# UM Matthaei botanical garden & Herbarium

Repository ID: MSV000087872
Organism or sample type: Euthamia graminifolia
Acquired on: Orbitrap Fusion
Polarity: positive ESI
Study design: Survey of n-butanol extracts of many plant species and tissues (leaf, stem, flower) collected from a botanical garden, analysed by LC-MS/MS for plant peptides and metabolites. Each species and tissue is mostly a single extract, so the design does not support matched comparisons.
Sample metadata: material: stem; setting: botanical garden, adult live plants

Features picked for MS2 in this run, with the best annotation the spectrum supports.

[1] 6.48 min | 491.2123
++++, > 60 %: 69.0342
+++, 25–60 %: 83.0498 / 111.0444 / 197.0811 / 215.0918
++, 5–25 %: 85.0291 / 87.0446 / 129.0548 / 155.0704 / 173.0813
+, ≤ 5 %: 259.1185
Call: Ion formula C22H35O12+; adduct and structure open. (p = 0.99).
Annotated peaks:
  69.0342 C4H5O+
  83.0498 C5H7O+
  85.0291 C4H5O2+
  87.0446 C4H7O2+
  111.0444 C6H7O2+
  129.0548 C6H9O3+
  155.0704 C8H11O3+
  173.0813 C8H13O4+
  197.0811 C10H13O4+
  215.0918 C10H15O5+

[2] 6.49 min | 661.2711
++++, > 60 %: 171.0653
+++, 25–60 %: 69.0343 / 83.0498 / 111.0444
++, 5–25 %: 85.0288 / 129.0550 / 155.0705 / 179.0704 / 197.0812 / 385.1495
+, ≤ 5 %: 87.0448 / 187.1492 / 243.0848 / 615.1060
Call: Level 4: C30H44O16 | [M+H]+.
Annotated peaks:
  69.0343 C4H5O+
  83.0498 C5H7O+
  85.0288 C4H5O2+
  111.0444 C6H7O2+
  129.0550 C6H9O3+
  155.0705 C8H11O3+
  171.0653 C8H11O4+
  179.0704 C10H11O3+
  187.1492 C14H19+
  197.0812 C10H13O4+
  385.1495 C18H25O9+

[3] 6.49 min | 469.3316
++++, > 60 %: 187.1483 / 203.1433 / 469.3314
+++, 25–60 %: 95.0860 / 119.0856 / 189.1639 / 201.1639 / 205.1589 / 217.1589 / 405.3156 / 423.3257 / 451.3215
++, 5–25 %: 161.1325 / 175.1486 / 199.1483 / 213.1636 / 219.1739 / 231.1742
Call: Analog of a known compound (C=C(C)C1CCC2(C(=O)O)CCC3(C)C(CCC4C5(C)CCC(=O)C(C)(C)C5C(O)CC43C)C12); mass difference -2.0157, -H2. That gives C30H44O4 ([M+H]+). Treat the relationship as a lead only.
Annotated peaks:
  95.0860 C7H11+
  119.0856 C9H11+
  161.1325 C12H17+
  175.1486 C13H19+
  187.1483 C14H19+
  189.1639 C14H21+
  199.1483 C15H19+
  201.1639 C15H21+
  203.1433 C14H19O+
  205.1589 C14H21O+
  213.1636 C16H21+
  217.1589 C15H21O+
  219.1739 C15H23O+
  231.1742 C16H23O+
  405.3156 C29H41O+ (CH2O2 + H2O lost)
  451.3215 C30H43O3+ (H2O lost)
  469.3314 C30H45O4+ (precursor)

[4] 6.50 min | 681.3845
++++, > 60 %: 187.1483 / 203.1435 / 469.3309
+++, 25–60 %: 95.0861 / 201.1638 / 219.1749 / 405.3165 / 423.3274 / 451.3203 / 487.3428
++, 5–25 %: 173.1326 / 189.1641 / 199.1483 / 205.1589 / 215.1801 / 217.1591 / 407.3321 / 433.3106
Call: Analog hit: 3-(Hexopyranosyloxy)-2,6,23-trihydroxyolean-12-en-28-oic acid | CC1(C)CCC2(C(=O)O)CCC3(C)C(=CCC4C5(C)CC(O)C(OC6OC(CO)C(O)C(O)C6O)C(C)(CO)C5C(O)CC43C)C2C1 | [M+H]+ | delta +13.9793 | +O -H2. Formula C36H56O12, [M+H]+. The link is tentative.
Annotated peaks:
  95.0861 C7H11+
  173.1326 C13H17+
  187.1483 C14H19+
  189.1641 C14H21+
  199.1483 C15H19+
  201.1638 C15H21+
  203.1435 C14H19O+
  205.1589 C14H21O+
  215.1801 C16H23+
  217.1591 C15H21O+
  405.3165 C29H41O+
  423.3274 C29H43O2+
  451.3203 C30H43O3+
  469.3309 C30H45O4+
  487.3428 C30H47O5+ (C6H10O7 lost)

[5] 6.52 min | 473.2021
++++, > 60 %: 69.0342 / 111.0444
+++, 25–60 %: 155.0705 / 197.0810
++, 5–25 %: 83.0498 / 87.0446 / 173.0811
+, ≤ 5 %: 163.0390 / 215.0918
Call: Ion formula C22H33O11+; adduct and structure open. Another ion of the same compound would help confirm this. (p = 0.97).
Annotated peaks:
  69.0342 C4H5O+
  83.0498 C5H7O+
  87.0446 C4H7O2+
  111.0444 C6H7O2+
  155.0705 C8H11O3+
  173.0811 C8H13O4+
  197.0810 C10H13O4+

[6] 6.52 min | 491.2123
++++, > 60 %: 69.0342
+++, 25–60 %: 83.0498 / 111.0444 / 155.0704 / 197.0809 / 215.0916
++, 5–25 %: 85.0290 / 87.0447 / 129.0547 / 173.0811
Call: Ion formula C22H35O12+; adduct and structure open. (p = 0.99).
Annotated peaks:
  69.0342 C4H5O+
  83.0498 C5H7O+
  85.0290 C4H5O2+
  87.0447 C4H7O2+
  111.0444 C6H7O2+
  129.0547 C6H9O3+
  155.0704 C8H11O3+
  173.0811 C8H13O4+
  197.0809 C10H13O4+
  215.0916 C10H15O5+

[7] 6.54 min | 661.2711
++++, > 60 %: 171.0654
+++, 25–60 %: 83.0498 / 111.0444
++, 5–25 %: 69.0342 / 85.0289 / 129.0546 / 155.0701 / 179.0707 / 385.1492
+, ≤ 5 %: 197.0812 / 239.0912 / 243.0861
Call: Formula C30H44O16 ([M+H]+), rings plus double bonds: 9. No structure assigned.
Annotated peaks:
  69.0342 C4H5O+
  83.0498 C5H7O+
  85.0289 C4H5O2+
  111.0444 C6H7O2+
  129.0546 C6H9O3+
  155.0701 C8H11O3+
  171.0654 C8H11O4+
  179.0707 C10H11O3+
  197.0812 C10H13O4+
  239.0912 C12H15O5+
  385.1492 C18H25O9+

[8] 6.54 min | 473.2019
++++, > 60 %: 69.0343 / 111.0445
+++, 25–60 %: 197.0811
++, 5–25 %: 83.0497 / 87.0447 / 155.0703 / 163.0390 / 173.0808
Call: Ion formula C22H33O11+; adduct and structure open. Another ion of the same compound would help confirm this. (p = 0.96).
Annotated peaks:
  69.0343 C4H5O+
  83.0497 C5H7O+
  87.0447 C4H7O2+
  111.0445 C6H7O2+
  155.0703 C8H11O3+
  163.0390 C9H7O3+
  173.0808 C8H13O4+
  197.0811 C10H13O4+

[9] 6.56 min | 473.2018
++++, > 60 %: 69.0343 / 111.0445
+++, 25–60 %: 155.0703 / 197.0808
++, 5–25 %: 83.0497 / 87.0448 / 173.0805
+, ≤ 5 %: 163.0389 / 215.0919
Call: Ion formula C22H33O11+; adduct and structure open. Another ion of the same compound would help confirm this. (p = 0.97).
Annotated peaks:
  69.0343 C4H5O+
  83.0497 C5H7O+
  87.0448 C4H7O2+
  111.0445 C6H7O2+
  155.0703 C8H11O3+
  163.0389 C9H7O3+
  173.0805 C8H13O4+
  197.0808 C10H13O4+

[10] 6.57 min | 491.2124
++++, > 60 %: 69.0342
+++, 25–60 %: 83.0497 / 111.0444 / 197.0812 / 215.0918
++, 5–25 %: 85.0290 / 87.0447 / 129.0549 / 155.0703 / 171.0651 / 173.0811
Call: Ion formula C22H35O12+; adduct and structure open. (p = 0.99).
Annotated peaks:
  69.0342 C4H5O+
  83.0497 C5H7O+
  85.0290 C4H5O2+
  87.0447 C4H7O2+
  111.0444 C6H7O2+
  129.0549 C6H9O3+
  155.0703 C8H11O3+
  171.0651 C8H11O4+
  173.0811 C8H13O4+
  197.0812 C10H13O4+
  215.0918 C10H15O5+

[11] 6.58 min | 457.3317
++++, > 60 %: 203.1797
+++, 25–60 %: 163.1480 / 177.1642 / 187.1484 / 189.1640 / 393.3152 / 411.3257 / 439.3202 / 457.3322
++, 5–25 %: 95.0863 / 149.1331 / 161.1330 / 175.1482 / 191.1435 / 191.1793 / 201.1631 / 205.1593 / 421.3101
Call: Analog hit: Maslinic acid | CC1(C)CCC2(C(=O)O)CCC3(C)C(=CCC4C5(C)CC(O)C(O)C(C)(C)C5CCC43C)C2C1 | [M+H]+ | delta -16.0313 | -CH4. Ion C29H45O4+, neutral C29H44O4. Treat the relationship as a lead only.
Annotated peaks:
  95.0863 C7H11+
  149.1331 C11H17+
  161.1330 C12H17+
  163.1480 C12H19+
  175.1482 C13H19+
  177.1642 C13H21+
  187.1484 C14H19+
  189.1640 C14H21+
  191.1435 C13H19O+
  191.1793 C14H23+
  203.1797 C15H23+
  205.1593 C14H21O+
  393.3152 C28H41O+ (CH2O2 + H2O lost)
  411.3257 C28H43O2+ (CH2O2 lost)
  421.3101 C29H41O2+ (2 H2O lost)
  457.3322 C29H45O4+ (precursor)

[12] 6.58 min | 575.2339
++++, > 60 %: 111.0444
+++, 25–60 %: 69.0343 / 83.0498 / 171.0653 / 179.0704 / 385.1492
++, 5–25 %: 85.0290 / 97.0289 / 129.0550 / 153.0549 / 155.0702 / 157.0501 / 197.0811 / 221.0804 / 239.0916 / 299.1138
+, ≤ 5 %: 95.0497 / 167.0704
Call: Ion C26H39O14+; neutral C26H38O14, RDBE 8; structure open.
Annotated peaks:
  69.0343 C4H5O+
  83.0498 C5H7O+
  85.0290 C4H5O2+
  97.0289 C5H5O2+
  111.0444 C6H7O2+
  129.0550 C6H9O3+
  153.0549 C8H9O3+
  155.0702 C8H11O3+
  157.0501 C7H9O4+
  171.0653 C8H11O4+
  179.0704 C10H11O3+
  197.0811 C10H13O4+
  221.0804 C12H13O4+
  239.0916 C12H15O5+
  299.1138 C14H19O7+
  385.1492 C18H25O9+ (C8H14O5 lost)

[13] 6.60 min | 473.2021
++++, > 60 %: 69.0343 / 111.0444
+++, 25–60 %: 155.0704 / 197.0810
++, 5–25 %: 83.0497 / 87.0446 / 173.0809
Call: Ion formula C22H33O11+; adduct and structure open. Another ion of the same compound would help confirm this. (p = 0.97).
Annotated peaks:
  69.0343 C4H5O+
  83.0497 C5H7O+
  87.0446 C4H7O2+
  111.0444 C6H7O2+
  155.0704 C8H11O3+
  173.0809 C8H13O4+
  197.0810 C10H13O4+

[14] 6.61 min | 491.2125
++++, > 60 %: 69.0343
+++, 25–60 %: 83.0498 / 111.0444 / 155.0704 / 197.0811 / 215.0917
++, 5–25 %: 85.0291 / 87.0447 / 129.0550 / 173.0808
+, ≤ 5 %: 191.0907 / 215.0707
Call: Ion formula C22H35O12+; adduct and structure open. (p = 0.99).
Annotated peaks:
  69.0343 C4H5O+
  83.0498 C5H7O+
  85.0291 C4H5O2+
  87.0447 C4H7O2+
  111.0444 C6H7O2+
  129.0550 C6H9O3+
  155.0704 C8H11O3+
  173.0808 C8H13O4+
  197.0811 C10H13O4+
  215.0917 C10H15O5+

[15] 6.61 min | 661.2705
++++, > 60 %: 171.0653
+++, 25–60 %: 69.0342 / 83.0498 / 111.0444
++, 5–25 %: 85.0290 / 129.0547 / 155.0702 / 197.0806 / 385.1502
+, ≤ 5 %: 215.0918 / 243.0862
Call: C30H45O16+ fits the precursor and fragments; [M+H]+ of C30H44O16. Structure not assigned.
Annotated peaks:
  69.0342 C4H5O+
  83.0498 C5H7O+
  85.0290 C4H5O2+
  111.0444 C6H7O2+
  129.0547 C6H9O3+
  155.0702 C8H11O3+
  171.0653 C8H11O4+
  197.0806 C10H13O4+
  385.1502 C18H25O9+

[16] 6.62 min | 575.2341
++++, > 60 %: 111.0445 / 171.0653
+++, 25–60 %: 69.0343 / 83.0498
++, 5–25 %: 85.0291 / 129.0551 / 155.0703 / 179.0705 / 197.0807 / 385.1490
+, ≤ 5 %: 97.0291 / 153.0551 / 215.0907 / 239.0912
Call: Formula only (level 4): C26H38O14, [M+H]+.
Annotated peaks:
  69.0343 C4H5O+
  83.0498 C5H7O+
  85.0291 C4H5O2+
  111.0445 C6H7O2+
  129.0551 C6H9O3+
  153.0551 C8H9O3+
  155.0703 C8H11O3+
  171.0653 C8H11O4+
  179.0705 C10H11O3+
  197.0807 C10H13O4+
  239.0912 C12H15O5+
  385.1490 C18H25O9+ (C8H14O5 lost)

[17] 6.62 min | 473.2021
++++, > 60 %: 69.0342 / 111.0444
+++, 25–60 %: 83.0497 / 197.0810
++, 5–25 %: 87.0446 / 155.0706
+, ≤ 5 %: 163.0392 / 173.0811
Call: Ion formula C22H33O11+; adduct and structure open. Another ion of the same compound would help confirm this. (p = 0.96).
Annotated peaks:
  69.0342 C4H5O+
  83.0497 C5H7O+
  87.0446 C4H7O2+
  111.0444 C6H7O2+
  155.0706 C8H11O3+
  163.0392 C9H7O3+
  173.0811 C8H13O4+
  197.0810 C10H13O4+

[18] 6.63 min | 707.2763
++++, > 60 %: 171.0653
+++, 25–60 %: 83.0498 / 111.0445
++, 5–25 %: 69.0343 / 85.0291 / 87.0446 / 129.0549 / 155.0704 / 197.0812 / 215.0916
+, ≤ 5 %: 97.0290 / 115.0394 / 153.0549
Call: Formula only (level 4): C31H46O18, [M+H]+.
Annotated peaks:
  69.0343 C4H5O+
  83.0498 C5H7O+
  85.0291 C4H5O2+
  87.0446 C4H7O2+
  97.0290 C5H5O2+
  111.0445 C6H7O2+
  129.0549 C6H9O3+
  155.0704 C8H11O3+
  171.0653 C8H11O4+
  197.0812 C10H13O4+
  215.0916 C10H15O5+

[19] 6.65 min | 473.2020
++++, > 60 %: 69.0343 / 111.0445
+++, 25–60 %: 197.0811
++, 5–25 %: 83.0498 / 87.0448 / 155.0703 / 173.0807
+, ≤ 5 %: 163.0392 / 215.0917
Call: Ion formula C22H33O11+; adduct and structure open. Another ion of the same compound would help confirm this. (p = 0.96).
Annotated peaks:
  69.0343 C4H5O+
  83.0498 C5H7O+
  87.0448 C4H7O2+
  111.0445 C6H7O2+
  155.0703 C8H11O3+
  173.0807 C8H13O4+
  197.0811 C10H13O4+
  215.0917 C10H15O5+

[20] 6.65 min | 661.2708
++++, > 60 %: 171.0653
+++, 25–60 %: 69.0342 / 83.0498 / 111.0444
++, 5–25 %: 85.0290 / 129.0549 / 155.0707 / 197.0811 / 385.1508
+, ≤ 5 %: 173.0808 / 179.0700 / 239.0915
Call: Best formula C30H44O16 as [M+H]+; not identified further.
Annotated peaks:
  69.0342 C4H5O+
  83.0498 C5H7O+
  85.0290 C4H5O2+
  111.0444 C6H7O2+
  129.0549 C6H9O3+
  155.0707 C8H11O3+
  171.0653 C8H11O4+
  179.0700 C10H11O3+
  197.0811 C10H13O4+
  239.0915 C12H15O5+
  385.1508 C18H25O9+

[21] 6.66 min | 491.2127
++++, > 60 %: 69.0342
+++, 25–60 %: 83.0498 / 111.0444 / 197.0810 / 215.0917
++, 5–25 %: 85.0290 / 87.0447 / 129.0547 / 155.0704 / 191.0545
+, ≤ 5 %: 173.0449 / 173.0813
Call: Ion formula C22H35O12+; adduct and structure open. (p = 0.99).
Annotated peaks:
  69.0342 C4H5O+
  83.0498 C5H7O+
  85.0290 C4H5O2+
  87.0447 C4H7O2+
  111.0444 C6H7O2+
  129.0547 C6H9O3+
  155.0704 C8H11O3+
  191.0545 C7H11O6+
  197.0810 C10H13O4+
  215.0917 C10H15O5+

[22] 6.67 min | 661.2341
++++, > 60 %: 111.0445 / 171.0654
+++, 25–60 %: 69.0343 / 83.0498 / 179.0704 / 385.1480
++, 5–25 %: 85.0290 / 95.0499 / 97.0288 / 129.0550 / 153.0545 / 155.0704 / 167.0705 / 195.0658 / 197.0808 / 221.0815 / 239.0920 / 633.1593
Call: Tentative composition C29H41O17+. Another ion of the same compound would help confirm this. (p = 0.56).
Annotated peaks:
  69.0343 C4H5O+
  83.0498 C5H7O+
  85.0290 C4H5O2+
  95.0499 C6H7O+
  97.0288 C5H5O2+
  111.0445 C6H7O2+
  129.0550 C6H9O3+
  153.0545 C8H9O3+
  155.0704 C8H11O3+
  167.0705 C9H11O3+
  171.0654 C8H11O4+
  179.0704 C10H11O3+
  195.0658 C10H11O4+
  197.0808 C10H13O4+
  221.0815 C12H13O4+
  239.0920 C12H15O5+

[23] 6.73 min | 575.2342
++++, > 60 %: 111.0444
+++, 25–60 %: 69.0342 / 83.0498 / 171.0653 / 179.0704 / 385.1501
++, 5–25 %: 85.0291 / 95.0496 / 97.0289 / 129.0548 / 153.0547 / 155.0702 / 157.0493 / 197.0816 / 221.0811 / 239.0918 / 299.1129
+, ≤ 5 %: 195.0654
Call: C26H39O14+ fits the precursor and fragments; [M+H]+ of C26H38O14. Structure not assigned.
Annotated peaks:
  69.0342 C4H5O+
  83.0498 C5H7O+
  85.0291 C4H5O2+
  95.0496 C6H7O+
  97.0289 C5H5O2+
  111.0444 C6H7O2+
  129.0548 C6H9O3+
  153.0547 C8H9O3+
  155.0702 C8H11O3+
  157.0493 C7H9O4+
  171.0653 C8H11O4+
  179.0704 C10H11O3+
  195.0654 C10H11O4+
  197.0816 C10H13O4+
  221.0811 C12H13O4+
  239.0918 C12H15O5+
  299.1129 C14H19O7+
  385.1501 C18H25O9+ (C8H14O5 lost)

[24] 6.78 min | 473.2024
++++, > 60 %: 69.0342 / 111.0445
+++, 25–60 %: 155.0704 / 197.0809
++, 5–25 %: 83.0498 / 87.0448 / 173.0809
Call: Ion formula C22H33O11+; adduct and structure open. Another ion of the same compound would help confirm this. (p = 0.97).
Annotated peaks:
  69.0342 C4H5O+
  83.0498 C5H7O+
  87.0448 C4H7O2+
  111.0445 C6H7O2+
  155.0704 C8H11O3+
  173.0809 C8H13O4+
  197.0809 C10H13O4+

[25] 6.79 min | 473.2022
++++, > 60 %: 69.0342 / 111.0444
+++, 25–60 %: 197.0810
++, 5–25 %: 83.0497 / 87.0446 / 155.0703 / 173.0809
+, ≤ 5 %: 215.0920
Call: Ion formula C22H33O11+; adduct and structure open. Another ion of the same compound would help confirm this. (p = 0.97).
Annotated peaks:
  69.0342 C4H5O+
  83.0497 C5H7O+
  87.0446 C4H7O2+
  111.0444 C6H7O2+
  155.0703 C8H11O3+
  173.0809 C8H13O4+
  197.0810 C10H13O4+

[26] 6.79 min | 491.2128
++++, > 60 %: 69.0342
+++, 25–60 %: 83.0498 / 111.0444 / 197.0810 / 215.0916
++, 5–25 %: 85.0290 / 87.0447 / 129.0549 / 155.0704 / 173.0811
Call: Ion formula C22H35O12+; adduct and structure open. (p = 0.99).
Annotated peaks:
  69.0342 C4H5O+
  83.0498 C5H7O+
  85.0290 C4H5O2+
  87.0447 C4H7O2+
  111.0444 C6H7O2+
  129.0549 C6H9O3+
  155.0704 C8H11O3+
  173.0811 C8H13O4+
  197.0810 C10H13O4+
  215.0916 C10H15O5+

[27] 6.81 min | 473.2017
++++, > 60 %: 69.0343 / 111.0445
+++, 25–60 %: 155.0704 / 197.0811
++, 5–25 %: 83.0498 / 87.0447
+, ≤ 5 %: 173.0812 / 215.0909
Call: Ion formula C22H33O11+; adduct and structure open. Another ion of the same compound would help confirm this. (p = 0.97).
Annotated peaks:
  69.0343 C4H5O+
  83.0498 C5H7O+
  87.0447 C4H7O2+
  111.0445 C6H7O2+
  155.0704 C8H11O3+
  173.0812 C8H13O4+
  197.0811 C10H13O4+

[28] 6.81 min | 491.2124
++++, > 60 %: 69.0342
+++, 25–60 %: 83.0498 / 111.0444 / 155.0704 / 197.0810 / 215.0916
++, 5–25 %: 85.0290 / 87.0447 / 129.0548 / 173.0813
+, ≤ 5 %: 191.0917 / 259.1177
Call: Ion formula C22H35O12+; adduct and structure open. (p = 0.99).
Annotated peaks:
  69.0342 C4H5O+
  83.0498 C5H7O+
  85.0290 C4H5O2+
  87.0447 C4H7O2+
  111.0444 C6H7O2+
  129.0548 C6H9O3+
  155.0704 C8H11O3+
  173.0813 C8H13O4+
  197.0810 C10H13O4+
  215.0916 C10H15O5+

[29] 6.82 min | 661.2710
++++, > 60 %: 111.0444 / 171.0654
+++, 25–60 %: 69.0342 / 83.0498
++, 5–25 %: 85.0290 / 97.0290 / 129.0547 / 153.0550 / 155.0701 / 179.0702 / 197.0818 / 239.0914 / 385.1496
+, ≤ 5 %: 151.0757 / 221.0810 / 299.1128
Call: Formula C30H44O16 ([M+H]+), rings plus double bonds: 9. No structure assigned.
Annotated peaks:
  69.0342 C4H5O+
  83.0498 C5H7O+
  85.0290 C4H5O2+
  97.0290 C5H5O2+
  111.0444 C6H7O2+
  129.0547 C6H9O3+
  153.0550 C8H9O3+
  155.0701 C8H11O3+
  171.0654 C8H11O4+
  179.0702 C10H11O3+
  197.0818 C10H13O4+
  239.0914 C12H15O5+
  299.1128 C14H19O7+
  385.1496 C18H25O9+
